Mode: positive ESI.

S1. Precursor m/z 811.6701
	mz[184.0734]=100.00 "C5H15NO4P+"
	mz[243.9339]=1.71
	mz[256.7442]=1.58
	mz[291.8432]=1.65
	mz[420.4192]=1.66
	mz[421.7045]=2.24
	mz[573.4445]=1.78
	mz[601.1124]=1.92
	mz[729.2379]=1.88
	mz[750.3273]=2.03
SM 42:3;O2, C47H91N2O6P, [M+H]+; sphingomyelin by its class-specific fragments. Only the total of carbons and double bonds is known.

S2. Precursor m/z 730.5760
	mz[59.0494]=5.15 "C3H7O+"
	mz[60.0625]=4.18
	mz[68.0941]=4.21
	mz[339.2897]=100.00 "C21H39O3+"
	mz[341.3033]=8.80
	mz[392.2910]=21.04 "C24H40O4+•"
	mz[418.7273]=4.44
The ion is C41H81NO7P+. Class: Glycerophospholipids. Estimated probability 0.99.

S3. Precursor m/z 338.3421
	mz[57.0702]=9.29 "C4H9+"
	mz[69.0700]=11.71 "C5H9+"
	mz[71.0856]=11.77 "C5H11+"
	mz[81.0700]=12.55 "C6H9+"
	mz[83.0856]=19.59 "C6H11+"
	mz[85.1013]=7.80 "C6H13+"
	mz[95.0854]=13.65 "C7H11+"
	mz[97.0648]=3.71 "C6H9O+"
	mz[97.1012]=24.15 "C7H13+"
	mz[100.0757]=3.35 "C5H10NO+"
	mz[109.1013]=11.55 "C8H13+"
	mz[111.0805]=8.15 "C7H11O+"
	mz[111.1170]=15.76 "C8H15+"
	mz[114.0914]=9.92 "C6H12NO+"
	mz[121.1008]=12.24 "C9H13+"
	mz[123.1169]=9.65 "C9H15+"
	mz[125.0965]=7.90 "C8H13O+"
	mz[125.1325]=7.22 "C9H17+"
	mz[128.1070]=6.85 "C7H14NO+"
	mz[135.1170]=17.31 "C10H15+"
	mz[137.1330]=3.16 "C10H17+"
	mz[149.1329]=14.00 "C11H17+"
	mz[163.1484]=7.14 "C12H19+"
	mz[170.1548]=3.14 "C10H20NO+"
	mz[177.1638]=3.22 "C13H21+"
	mz[303.3047]=31.79 "C22H39+ loss of H2O + NH3"
	mz[321.3156]=36.77 "C22H41O+ loss of NH3"
	mz[338.3416]=100.00 "precursor"
Lipid FA 22:1 amide (C22H43NO, [M+H]+), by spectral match.

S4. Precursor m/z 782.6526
	mz[57.0702]=6.94 "C4H9+"
	mz[83.0857]=5.63 "C6H11+"
	mz[86.1021]=5.05
	mz[262.2533]=100.00 "C18H32N+"
	mz[264.2704]=7.36
	mz[280.2636]=6.88 "C18H34NO+"
	mz[307.3017]=6.49
	mz[392.3224]=21.09
	mz[483.4506]=6.09
	mz[544.6631]=6.30
	mz[602.5825]=7.40
	mz[641.5844]=32.10
Ion C46H88NO8+, likely [M+H]+ of C46H87NO8; structure open. Estimated probability 1.00.

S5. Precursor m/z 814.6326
	mz[86.0965]=2.34
	mz[184.0734]=100.00 "C5H15NO4P+"
	mz[185.0771]=1.34
	mz[814.6351]=2.98 "precursor"
Ion C46H89NO8P+, likely [M+H]+ of C46H88NO8P; structure open. Class: Glycerophospholipids. Estimated probability 0.96.

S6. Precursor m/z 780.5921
	mz[64.9664]=2.48
	mz[67.0546]=3.79
	mz[69.0702]=3.93
	mz[79.0546]=3.02
	mz[81.0701]=14.17 "C6H9+"
	mz[93.0698]=3.28
	mz[95.0856]=7.73 "C7H11+"
	mz[107.0854]=4.74 "C8H11+"
	mz[116.1430]=3.27
	mz[117.1468]=3.17
	mz[121.1013]=5.20 "C9H13+"
	mz[124.8955]=3.56
	mz[135.1169]=5.99 "C10H15+"
	mz[148.0768]=3.06
	mz[159.1173]=3.40
	mz[213.8587]=3.36
	mz[253.8957]=4.04
	mz[389.3049]=100.00 "C25H41O3+"
	mz[390.2781]=17.63
	mz[391.3199]=69.92 "C25H43O3+"
	mz[392.2931]=27.10 "C20H43NO4P+"
	mz[415.5007]=3.43
	mz[622.4175]=4.04
	mz[722.2770]=4.66
Ion C45H83NO7P+, likely [M+H]+ of C45H82NO7P; structure open. Estimated probability 0.97.

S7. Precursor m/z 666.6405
	mz[60.0812]=5.11 "C3H10N+"
	mz[102.1278]=36.13 "C6H16N+"
	mz[117.9070]=3.90
	mz[206.0615]=4.06
	mz[311.2945]=100.00 "C20H39O2+"
	mz[489.3730]=4.30
	mz[647.8904]=4.65
	mz[666.6423]=41.94 "precursor"
The ion is C42H84NO4+. Estimated probability 0.92.

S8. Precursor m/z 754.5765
	mz[67.0544]=7.62 "C5H7+"
	mz[81.0701]=9.61 "C6H9+"
	mz[83.0857]=6.02 "C6H11+"
	mz[93.0699]=7.24 "C7H9+"
	mz[95.0858]=9.52 "C7H11+"
	mz[100.9699]=4.98
	mz[103.0043]=5.14
	mz[153.8301]=5.47
	mz[168.1068]=5.27
	mz[255.8936]=6.25
	mz[271.2444]=6.03
	mz[360.7708]=6.78
	mz[363.2895]=56.54 "C23H39O3+"
	mz[364.2601]=23.75 "C18H39NO4P+"
	mz[391.3206]=100.00 "C25H43O3+"
	mz[392.2920]=12.17 "C20H43NO4P+"
	mz[475.3592]=6.70
	mz[560.9427]=6.63
	mz[562.9396]=7.72
The ion is C43H81NO7P+. Class: Glycerophospholipids. Estimated probability 1.00.

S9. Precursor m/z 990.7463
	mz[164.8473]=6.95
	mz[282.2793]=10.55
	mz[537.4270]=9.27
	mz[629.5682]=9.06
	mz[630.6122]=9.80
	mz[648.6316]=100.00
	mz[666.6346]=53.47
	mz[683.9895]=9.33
No confident match or formula.

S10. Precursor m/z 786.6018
	mz[86.0964]=1.32
	mz[184.0733]=100.00 "C5H15NO4P+"
	mz[185.0773]=3.68
	mz[777.4490]=1.01
	mz[782.7894]=1.17
PC 36:2, C44H84NO8P, [M+H]+; phosphatidylcholine by its class-specific fragments.

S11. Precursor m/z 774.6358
	mz[86.0965]=2.01
	mz[184.0735]=100.00 "C5H15NO4P+"
	mz[185.0770]=5.57
	mz[186.0784]=1.33
	mz[633.5724]=3.22
	mz[774.6354]=2.61 "precursor"
Lipid: PC O-36:1 (C44H88NO7P, [M+H]+).

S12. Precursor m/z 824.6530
	mz[86.0966]=1.66
	mz[184.0735]=100.00 "C5H15NO4P+"
	mz[824.6594]=3.03 "precursor"
[M+H]+ of PC O-40:4, C48H90NO7P. Estimated probability 0.93.

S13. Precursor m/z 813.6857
	mz[86.0964]=1.66
	mz[184.0735]=100.00 "C5H15NO4P+"
	mz[185.0769]=1.74
	mz[466.5703]=1.07
	mz[703.1443]=1.17
Lipid: SM 42:2;O2 (C47H93N2O6P, [M+H]+).

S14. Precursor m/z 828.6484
	mz[66.9067]=2.82
	mz[111.9848]=3.09
	mz[129.8390]=3.07
	mz[174.9465]=3.75
	mz[184.0735]=100.00 "C5H15NO4P+"
The ion is C47H91NO8P+. Class: Glycerophospholipids. Estimated probability 0.91.

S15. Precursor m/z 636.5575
	mz[51.0681]=13.39
	mz[81.0700]=18.08 "C6H9+"
	mz[95.0856]=25.12 "C7H11+"
	mz[131.0698]=16.26 "C6H11O3+"
	mz[167.8295]=15.20
	mz[183.1218]=16.83
	mz[265.1615]=19.41
	mz[311.2585]=70.65 "C19H35O3+"
	mz[313.2737]=19.58 "C19H37O3+"
	mz[335.7838]=20.12
	mz[337.2732]=36.04 "C21H37O3+"
	mz[339.2906]=32.84 "C21H39O3+"
	mz[365.3047]=100.00 "C23H41O3+"
	mz[539.5574]=21.95
	mz[601.5178]=34.06 "C39H69O4+ loss of H2O + NH3"
Lipid: DG 36:3 (C39H70O5, [M+NH4]+).

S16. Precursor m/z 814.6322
	mz[86.0966]=1.12
	mz[184.0735]=100.00 "C5H15NO4P+"
	mz[185.0764]=3.85
Ion C46H89NO8P+, likely [M+H]+ of C46H88NO8P; structure open. Estimated probability 0.97.

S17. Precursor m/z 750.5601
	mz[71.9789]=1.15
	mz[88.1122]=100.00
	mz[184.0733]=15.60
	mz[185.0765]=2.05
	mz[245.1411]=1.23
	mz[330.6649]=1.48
Not annotated.

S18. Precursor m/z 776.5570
	mz[59.0494]=2.62
	mz[64.0564]=1.61
	mz[93.0702]=2.79
	mz[95.0855]=3.48
	mz[109.1010]=2.20
	mz[120.9663]=24.46
	mz[145.9977]=11.62 "C2H6NNaO3P+"
	mz[164.0084]=48.46 "C2H8NNaO4P+"
	mz[181.8680]=2.11
	mz[184.0734]=100.00
	mz[185.0769]=26.64
	mz[186.0782]=14.64
	mz[261.8839]=2.08
	mz[307.2990]=9.19 "C21H39O+"
	mz[315.1584]=2.15
	mz[345.1210]=2.15
	mz[414.2763]=3.00
	mz[465.2375]=14.00 "C23H39NaO6P+"
	mz[613.5460]=3.50
	mz[635.5345]=32.79
	mz[653.5549]=3.31
	mz[733.3890]=3.45
	mz[733.5147]=83.59 "C41H75NaO7P+ loss of C2H5N"
	mz[776.5538]=36.40 "precursor"
The ion is C43H80NNaO7P+. This ion alone may not settle the call. Estimated probability 0.97.

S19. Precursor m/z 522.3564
	mz[61.9590]=1.06
	mz[63.9527]=1.07
	mz[100.9172]=1.07
	mz[104.1065]=1.51
	mz[118.0354]=1.11
	mz[129.0005]=1.07
	mz[184.0734]=100.00 "C5H15NO4P+"
	mz[237.8253]=1.19
	mz[255.8190]=1.12
	mz[288.2413]=1.17
	mz[414.4604]=1.23
	mz[436.2828]=1.20
The ion is C26H53NO7P+. Estimated probability 0.98.

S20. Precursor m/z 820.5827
	mz[70.0702]=10.50
	mz[74.0323]=13.11
	mz[120.9654]=17.65
	mz[146.9629]=11.64
	mz[164.0084]=100.00
	mz[174.0648]=12.72
	mz[369.7461]=13.20
	mz[490.2978]=12.44
	mz[572.8300]=12.33
	mz[637.5534]=20.48
	mz[657.5821]=19.30 "C43H77O4+"
	mz[679.5626]=71.73
	mz[728.4869]=13.57
	mz[761.5506]=22.00 "C45H78O7P+ loss of C2H5NO"
	mz[820.5901]=58.15 "precursor"
phosphatidylethanolamine; PE 42:6; C47H82NO8P; [M+H]+.

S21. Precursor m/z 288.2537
	mz[53.0801]=1.22
	mz[68.9306]=1.23
	mz[70.0653]=3.35 "C4H8N+"
	mz[70.9213]=1.41
	mz[88.0758]=50.49 "C4H10NO+"
	mz[106.0864]=100.00 "C4H12NO2+"
	mz[146.9608]=1.63
	mz[227.2009]=21.25 "C14H27O2+ loss of C2H7NO"
	mz[270.2440]=2.27 "C16H32NO2+ loss of H2O"
	mz[288.2539]=30.98 "precursor"
Level 2: Lauryl diethanolamide | C16H33NO3 | [M+H]+ | CCCCCCCCCCCC(=O)N(CCO)CCO Branching and double-bond position are not determined by this spectrum.

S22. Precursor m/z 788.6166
	mz[86.0966]=1.29
	mz[184.0735]=100.00 "C5H15NO4P+"
	mz[185.0770]=1.42
	mz[788.6085]=2.57 "precursor"
Ion C44H87NO8P+, likely [M+H]+ of C44H86NO8P; structure open. Class: Glycerophospholipids. Estimated probability 0.99.

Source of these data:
Organism or sample type: Homo sapiens
Mass spectrometer: Thermo Q Exactive Orbitrap
Material: LNCaP AI cells
Strain: LNCaP AI
Extract: butanol-methanol (1:1)
Method: positive polarity, reversed-phase C18
Run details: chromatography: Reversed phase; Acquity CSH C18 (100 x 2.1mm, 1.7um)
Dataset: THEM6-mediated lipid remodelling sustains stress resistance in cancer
